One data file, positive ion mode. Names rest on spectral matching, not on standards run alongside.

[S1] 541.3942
57.033 6.0 = C3H5O+
59.049 100.0 = C3H7O+
79.113 2.1
97.064 3.8
99.080 3.4 = C6H11O+
105.070 2.2
115.075 4.6 = C6H11O2+
117.091 31.7 = C6H13O2+
123.080 3.4
125.058 2.2
131.070 6.0
133.101 3.2
135.080 3.1
137.096 2.4
149.023 5.1
149.096 3.1
161.096 2.4
193.048 3.6
277.068 4.4
375.143 3.3
397.339 2.1
436.522 2.2
What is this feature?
Formula C27H56O10, ion [M+H]+. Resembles PPG (9) (CC(COC(C)COC(C)COC(C)CO)OCC(C)OCC(C)OCC(C)OCC(C)OCC(C)O) but not peak for peak; possibly an isomer. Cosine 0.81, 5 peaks. Eluted at 851 s.

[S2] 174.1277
118.065 2.6 = C8H8N+
132.081 10.5 = C9H10N+
144.081 1.1 = C10H10N+
145.089 2.0 = C10H11N+•
146.096 0.8
158.096 1.1 = C11H12N+
159.104 2.8 = C11H13N+•
174.128 100.0 = C12H16N+ (precursor)
What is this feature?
C12H15N, seen as [M+H]+. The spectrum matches 2,2,4-Trimethyl-1,2-dihydroquinoline, CC1=CC(C)(C)Nc2ccccc21 (MSI level 2). Compound class: Organoheterocyclic compounds / Quinolines and derivatives. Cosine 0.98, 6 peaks. Eluted at 859 s.

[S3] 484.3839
69.070 9.4 = C5H9+
83.085 7.3 = C6H11+
87.044 3.3
89.060 100.0 = C4H9O2+
97.101 15.1 = C7H13+
101.059 5.7 = C5H9O2+
107.070 9.6 = C4H11O3+
109.101 4.3 = C8H13+
111.117 20.6 = C8H15+
117.055 4.3 = C5H9O3+
133.086 97.1 = C6H13O3+
149.024 9.3
151.097 4.2 = C6H15O4+
177.112 20.3 = C8H17O4+
195.122 7.7 = C8H19O5+
196.133 2.6
217.087 3.8
235.096 10.5
239.149 7.3 = C10H23O6+
283.175 31.4 = C12H27O7+
372.244 2.1
Identity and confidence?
Ion C24H54NO8+, likely [M+NH4]+ of C24H50O8; structure open. Eluted at 861 s.
Possible structures for C24H50O8 [M+NH4]+ (probability): OCCCCCCCCCCCCOCCOCCOCCOCCOCCOCCO 0.26; CCCCCCCCCCC(O)COCCOCCOCCOCCOCCOCCO 0.06; other 0.68

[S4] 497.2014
59.049 7.0 = C3H7O+
73.065 9.2 = C4H9O+
99.007 21.0 = C4H3O3+
131.070 8.0 = C6H11O3+
149.023 100.0 = C8H5O3+
157.049 28.7 = C7H9O4+
189.055 21.0 = C11H9O3+
207.065 75.0 = C11H11O4+
247.096 5.3 = C14H15O4+
265.107 3.1
305.065 4.0
323.149 21.3 = C17H23O6+
421.149 5.6 = C21H25O9+
What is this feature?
Ion formula C24H33O11+; adduct and structure open. Eluted at 864 s.

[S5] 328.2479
81.070 2.7
95.085 4.3
98.060 2.2
98.096 2.9
99.080 4.7
123.080 5.0 = C8H11O+
135.117 5.3 = C10H15+
140.107 36.6 = C8H14NO+
141.091 5.8
158.117 100.0 = C8H16NO2+
176.128 66.3 = C8H18NO3+
310.237 10.9 = C18H32NO3+
328.250 4.4 = C18H34NO4+ (precursor)
Annotation?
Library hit: CC(C)CC1NC(=O)CCCCCCCC(C)OC(=O)CC1O; C18H33NO4; [M+H]+. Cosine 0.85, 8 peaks. Eluted at 866 s.

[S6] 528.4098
59.049 2.1
69.070 6.9 = C5H9+
83.085 8.1 = C6H11+
87.044 3.7
89.059 100.0 = C4H9O2+
97.101 11.1 = C7H13+
107.070 6.0 = C4H11O3+
109.101 3.0
111.116 14.1 = C8H15+
117.054 2.2
131.069 2.4
133.086 98.0 = C6H13O3+
149.023 10.3 = C8H5O3+
151.096 3.5
177.112 16.6 = C8H17O4+
193.049 6.8
195.122 2.6
221.137 2.2
239.149 4.1 = C10H23O6+
283.175 3.6
327.201 9.6 = C14H31O8+
341.067 4.2
359.078 4.9
385.091 9.4
429.120 3.8
Annotation?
Ion C26H58NO9+, likely [M+NH4]+ of C26H54O9; structure open. Eluted at 866 s.
Possible structures for C26H54O9 [M+NH4]+ (probability): CCCCCCCCCCC(O)COCCOCCOCCOCCOCCOCCOCCO 0.15; OCCCCCCCCCCCCOCCOCCOCCOCCOCCOCCOCCO (in silico) 0.05; CCCCCCCCCCCC(O)OCCOCCOCCOCCOCCOCCOCCO (in silico) 0.03; other 0.77

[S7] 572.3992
59.049 39.5 = C3H7O+
85.065 2.8
103.075 17.7 = C5H11O2+
115.075 3.5
117.090 7.3 = C6H13O2+
131.070 100.0 = C6H11O3+
149.023 4.8 = C8H5O3+
193.050 2.9
385.092 2.3
480.252 3.1
What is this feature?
Ion C27H58NO11+, likely [M+NH4]+ of C27H54O11; structure open. Eluted at 869 s.
Possible structures for C27H54O11 [M+NH4]+ (probability): CC(O)COC(C)COC(C)COC(C)COC(C)COC(C)COC(C)COC(C)COC(C)C(=O)O (in silico) 0.10; CC(O)COC(C)COC(C)COC(C)C(=O)OC(C)COC(C)COC(C)COC(C)COC(C)CO 0.08; CC(O)COC(C)COC(C)COC(C)COC(C)COC(C)COC(C)COC(C)COCCC(=O)O 0.07; other 0.75

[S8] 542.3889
87.044 4.2 = C4H7O2+
89.059 100.0 = C4H9O2+
95.085 2.2
97.101 2.3
103.039 4.2 = C4H7O3+
107.070 8.4 = C4H11O3+
107.085 4.6 = C8H11+
109.101 2.5
113.059 2.4
121.101 3.7
125.096 3.3
129.091 2.8
131.070 3.0
133.086 88.7 = C6H13O3+
149.023 2.0
151.097 2.6
163.148 16.8 = C12H19+
177.112 16.3 = C8H17O4+
181.159 7.9 = C12H21O+
199.170 2.3
225.185 26.3 = C14H25O2+
239.148 3.6
283.176 2.8
327.201 5.3 = C14H31O8+
What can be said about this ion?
Ion C26H56NO10+, likely [M+NH4]+ of C26H52O10; structure open. Eluted at 871 s.

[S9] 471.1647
69.070 5.2 = C5H9+
149.023 100.0 = C8H5O3+
150.027 3.1
193.050 24.7 = C10H9O4+
199.076 3.8
217.086 26.1 = C13H13O3+
261.112 7.1 = C15H17O4+
341.066 30.0 = C18H13O7+
342.070 2.4
359.077 4.5 = C18H15O8+
385.092 6.1 = C20H17O8+
471.168 2.1 = C25H27O9+ (precursor)
Which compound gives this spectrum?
Best ion formula, uncertain: C25H27O9+. This ion alone may not settle the call. Eluted at 873 s.

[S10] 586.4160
87.044 6.3 = C4H7O2+
89.060 100.0 = C4H9O2+
97.101 2.1
103.038 5.0 = C4H7O3+
107.070 7.5 = C4H11O3+
107.085 4.9 = C8H11+
109.101 2.7
111.080 2.3
113.060 3.7
121.101 3.3
123.117 2.1
125.096 3.8
129.091 3.2
131.070 3.3
133.086 79.9 = C6H13O3+
149.024 3.2
163.148 13.9 = C12H19+
177.112 13.0 = C8H17O4+
181.159 5.3 = C12H21O+
193.050 2.9
225.185 20.5 = C14H25O2+
What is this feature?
Ion C28H60NO11+, likely [M+NH4]+ of C28H56O11; structure open. Eluted at 878 s.

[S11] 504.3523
73.064 3.4
75.058 3.5
87.044 15.4 = C4H7O2+
89.060 100.0 = C4H9O2+
94.902 3.7
107.070 11.7 = C4H11O3+
107.914 3.6
121.065 26.0 = C8H9O+
131.070 8.5 = C6H11O3+
133.065 54.1 = C9H9O+
133.086 78.7 = C6H13O3+
135.080 9.6 = C9H11O+
147.081 26.4 = C10H11O+
147.116 5.6 = C11H15+
147.837 3.8
149.096 9.0 = C10H13O+
159.117 3.8
161.096 47.1 = C11H13O+
163.074 3.9
165.091 10.2 = C10H13O2+
173.096 5.6 = C12H13O+
175.112 86.9 = C12H15O+
177.112 12.5 = C8H17O4+
190.799 3.4
191.106 6.6 = C12H15O2+
201.127 13.1 = C14H17O+
205.122 12.1 = C13H17O2+
219.138 56.7 = C14H19O2+
231.175 31.9 = C16H23O+
263.164 10.0 = C16H23O3+
275.201 16.4 = C18H27O2+
307.191 3.5
362.186 3.5
364.351 3.8
368.167 3.9
444.679 5.9
What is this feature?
Ion C26H50NO8+, likely [M+NH4]+ of C26H46O8; structure open. Eluted at 882 s.

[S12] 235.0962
69.070 12.6 = C5H9+
133.101 2.2
149.023 100.0 = C8H5O3+
161.096 2.9
167.034 4.4 = C8H7O4+
175.112 4.1
175.148 2.3
179.106 2.1
189.127 2.1
207.116 2.3
207.137 5.1
217.122 2.5
235.095 14.5 = C13H15O4+ (precursor)
Best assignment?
Ion formula C13H15O4+; adduct and structure open. Eluted at 887 s.

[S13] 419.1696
69.070 20.4 = C5H9+
99.007 3.6
149.023 100.0 = C8H5O3+
167.034 10.1 = C8H7O4+
185.081 3.8
217.086 7.2 = C13H13O3+
235.096 27.3 = C13H15O4+
253.107 2.3
Which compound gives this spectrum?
Best ion formula, uncertain: C22H27O8+. Eluted at 887 s.

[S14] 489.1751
69.070 8.3 = C5H9+
149.023 100.0 = C8H5O3+
167.034 2.3
193.050 31.8 = C10H9O4+
199.075 3.6
217.086 18.2 = C13H13O3+
235.097 19.0 = C13H15O4+
255.086 8.6 = C12H15O6+
261.112 5.7 = C15H17O4+
279.122 2.6
323.149 4.2 = C17H23O6+
341.066 14.9 = C18H13O7+
359.076 4.3 = C18H15O8+
383.114 2.8
385.092 4.4 = C20H17O8+
401.122 2.2
427.139 10.1 = C23H23O8+
What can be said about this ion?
Ion formula C25H29O10+; adduct and structure open. Eluted at 891 s.

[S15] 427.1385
69.070 10.5 = C5H9+
73.065 3.5
149.023 100.0 = C8H5O3+
163.039 3.3
193.049 71.6 = C10H9O4+
199.075 4.8 = C13H11O2+
217.086 37.5 = C13H13O3+
235.097 4.0
261.112 10.0 = C15H17O4+
341.065 54.5 = C18H13O7+
359.076 57.9 = C18H15O8+
383.111 2.8
401.123 2.4
427.138 50.9 = C23H23O8+ (precursor)
Best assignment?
Best ion formula, uncertain: C23H23O8+. Eluted at 892 s.

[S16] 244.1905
100.039 4.3 = C4H6NO2+
115.039 8.8 = C5H7O3+
130.159 10.7 = C8H20N+
156.102 16.9 = C8H14NO2+
212.164 100.0 = C12H22NO2+
What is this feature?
Ion C13H26NO3+, likely [M+H]+ of C13H25NO3; structure open. Likely class: Fatty Acyls. Eluted at 896 s.
Possible structures for C13H25NO3 [M+H]+ (probability): methyl 4-[bis(2-methylpropyl)amino]-4-oxobutanoate, COC(=O)CCC(=O)N(CC(C)C)CC(C)C 0.24; CCCCN(CCCC)C(=O)CCC(=O)OC (in silico) 0.15; other 0.61

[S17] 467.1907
59.049 3.3
69.070 11.7 = C5H9+
97.101 2.3
99.007 16.8 = C4H3O3+
103.038 2.9
105.033 2.1
116.896 2.1
129.091 2.2
135.079 2.5
145.101 3.6
147.116 2.0
149.023 100.0 = C8H5O3+
149.095 2.1
157.050 12.0 = C7H9O4+
157.860 2.3
161.095 3.4
167.033 4.8 = C8H7O4+
173.096 2.1
174.853 2.3
177.104 2.2
185.007 5.0
185.023 2.3
185.079 4.6
189.055 27.8 = C11H9O3+
193.049 4.0
207.065 11.7 = C11H11O4+
209.048 2.4
217.084 4.9
235.096 13.9 = C13H15O4+
253.107 31.6 = C13H17O5+
293.138 23.4 = C16H21O5+
299.963 2.1
300.972 12.2
391.139 16.4 = C20H23O8+
What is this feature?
Ion formula C23H31O10+; adduct and structure open. Eluted at 901 s.

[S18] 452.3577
57.033 100.0 = C3H5O+
59.049 35.5 = C3H7O+
69.070 6.2 = C5H9+
81.070 25.6 = C6H9+
85.065 3.5
97.065 12.7 = C6H9O+
99.080 46.3 = C6H11O+
100.083 3.9
101.096 7.4 = C6H13O+
105.070 3.3
115.075 69.3 = C6H11O2+
117.091 24.7 = C6H13O2+
122.072 3.4
145.101 4.0
149.023 13.9
149.096 5.1 = C10H13O+
151.076 5.2 = C9H11O2+
157.049 11.0 = C7H9O4+
157.122 87.7 = C9H17O2+
159.081 3.5
159.117 3.7
163.038 6.8
173.097 5.0
187.111 3.4
193.050 13.9
207.066 20.2
209.133 3.4
241.086 3.3
241.121 3.7
253.107 8.3
279.122 18.5
355.690 3.3
359.421 3.4
372.006 11.5
397.183 3.6
417.278 3.7
Which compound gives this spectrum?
Ion C23H50NO7+, likely [M+NH4]+ of C23H46O7; structure open. Likely class: Organooxygen compounds. Eluted at 910 s.

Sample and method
Source given for the study: environmental samples
Instrument: Q Exactive
Preparation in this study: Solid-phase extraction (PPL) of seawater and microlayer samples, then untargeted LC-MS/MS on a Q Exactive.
Extract: solid-phase extraction (PPL)
Material: dissolved organic matter
Setting: seaspray mesocosm
Data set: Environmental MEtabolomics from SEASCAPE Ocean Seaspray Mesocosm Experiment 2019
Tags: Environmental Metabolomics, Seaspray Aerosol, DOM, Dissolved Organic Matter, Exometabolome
